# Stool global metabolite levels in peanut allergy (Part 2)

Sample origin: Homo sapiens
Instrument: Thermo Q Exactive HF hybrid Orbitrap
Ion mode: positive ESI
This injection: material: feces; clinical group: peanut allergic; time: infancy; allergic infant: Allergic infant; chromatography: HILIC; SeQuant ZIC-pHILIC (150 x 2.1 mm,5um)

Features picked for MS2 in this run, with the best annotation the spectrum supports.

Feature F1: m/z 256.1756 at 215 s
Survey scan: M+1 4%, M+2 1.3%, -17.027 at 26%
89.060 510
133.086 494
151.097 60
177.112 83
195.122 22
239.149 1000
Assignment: Best structure, with high confidence: pentaethylene glycol, OCCOCCOCCOCCOCCO (C10H22O6, [M+NH4]+). Class: Organooxygen compounds.
Possible structures for C10H22O6 [M+NH4]+ (probability): pentaethylene glycol, OCCOCCOCCOCCOCCO 0.91 | not listed 0.09
Assigned peaks: 89.060 C4H9O2+ | 133.086 C6H13O3+ | 151.097 C6H15O4+ | 177.112 C8H17O4+ loss of C2H9NO2 | 239.149 C10H23O6+ loss of NH3

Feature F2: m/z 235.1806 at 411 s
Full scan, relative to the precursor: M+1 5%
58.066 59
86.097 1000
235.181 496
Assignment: Likely formula C14H22N2O ([M+H]+, ion C14H23N2O+).
Assigned peaks: 58.066 C3H8N+ | 86.097 C5H12N+ | 235.181 C14H23N2O+ precursor

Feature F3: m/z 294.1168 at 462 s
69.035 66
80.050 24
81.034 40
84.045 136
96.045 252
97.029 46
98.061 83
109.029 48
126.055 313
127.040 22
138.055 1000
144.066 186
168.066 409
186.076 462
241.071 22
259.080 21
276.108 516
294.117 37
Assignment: [M+H]+ of N-Acetylmuramic Acid (C11H19NO8); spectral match. CC(=O)NC1C(O)OC(CO)C(O)C1OC(C)C(=O)O. Class: Organic oxygen compounds > Organooxygen compounds.
Assigned peaks: 80.050 C5H6N+ | 81.034 C5H5O+ | 84.045 C4H6NO+ | 96.045 C5H6NO+ | 97.029 C5H5O2+ | 98.061 C5H8NO+ | 109.029 C6H5O2+ | 126.055 C6H8NO2+ | 127.040 C6H7O3+ | 138.055 C7H8NO2+ | 144.066 C6H10NO3+ | 168.066 C8H10NO3+ | 186.076 C8H12NO4+ | 276.108 C11H18NO7+ loss of H2O | 294.117 C11H20NO8+ precursor

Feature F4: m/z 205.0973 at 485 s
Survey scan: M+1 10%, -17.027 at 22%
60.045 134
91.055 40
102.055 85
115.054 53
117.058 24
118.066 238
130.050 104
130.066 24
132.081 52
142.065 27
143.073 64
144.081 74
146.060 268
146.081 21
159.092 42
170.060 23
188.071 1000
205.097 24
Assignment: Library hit: Tryptophan; C11H12N2O2; [M+H]+; c1(CC(N)C(=O)O)c[nH]c2ccccc12. Ambiguous: O=C(O)CNCc1c[nH]c2ccccc12 fits too. Compound class: Organoheterocyclic compounds > Indoles and derivatives.
Assigned peaks: 91.055 C7H7+ | 115.054 C9H7+ loss of C2H6N2O2 | 118.066 C8H8N+ loss of C3H5NO2 | 130.066 C9H8N+ loss of C2H5NO2 | 132.081 C9H10N+ loss of C2H3NO2 | 142.065 C10H8N+ loss of CH5NO2 | 144.081 C10H10N+ loss of CH3NO2 | 146.060 C9H8NO+ loss of C2H5NO | 159.092 C10H11N2+ loss of CH2O2 | 170.060 C11H8NO+ loss of H2O + NH3 | 188.071 C11H10NO2+ loss of NH3 | 205.097 C11H13N2O2+ precursor

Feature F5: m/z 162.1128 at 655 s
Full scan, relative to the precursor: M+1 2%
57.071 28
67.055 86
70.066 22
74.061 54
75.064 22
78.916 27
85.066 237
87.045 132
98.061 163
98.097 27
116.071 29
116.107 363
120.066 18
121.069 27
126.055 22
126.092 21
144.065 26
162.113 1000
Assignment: Composition C7H16NO3+; not identified further.
Assigned peaks: 57.071 C4H9+ | 67.055 C5H7+ loss of C2H9NO3 | 70.066 C4H8N+ loss of C3H8O3 | 74.061 C3H8NO+ loss of C4H8O2 | 85.066 C5H9O+ loss of C2H7NO2 | 87.045 C4H7O2+ loss of C3H9NO | 98.061 C5H8NO+ loss of C2H8O2 | 98.097 C6H12N+ loss of CH2O2 + H2O | 116.071 C5H10NO2+ loss of C2H6O | 116.107 C6H14NO+ loss of CH2O2 | 120.066 C4H10NO3+ loss of C3H6 | 126.092 C7H12NO+ loss of 2 H2O | 162.113 C7H16NO3+ precursor

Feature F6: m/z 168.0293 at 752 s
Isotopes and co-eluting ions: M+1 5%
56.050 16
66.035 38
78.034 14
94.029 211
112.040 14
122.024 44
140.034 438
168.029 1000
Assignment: Neutral formula C7H5NO4 ([M+H]+); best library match 2,6-Pyridinedicarboxylic acid, SMILES OC(=O)c1cccc(C(=O)O)n1. (Pyridines and derivatives).
Assigned peaks: 66.035 C4H4N+ | 78.034 C5H4N+ loss of C2H2O4 | 94.029 C5H4NO+ loss of C2H2O3 | 112.040 C5H6NO2+ loss of C2O2 | 122.024 C6H4NO2+ loss of CH2O2 | 140.034 C6H6NO3+ loss of CO | 168.029 C7H6NO4+ precursor
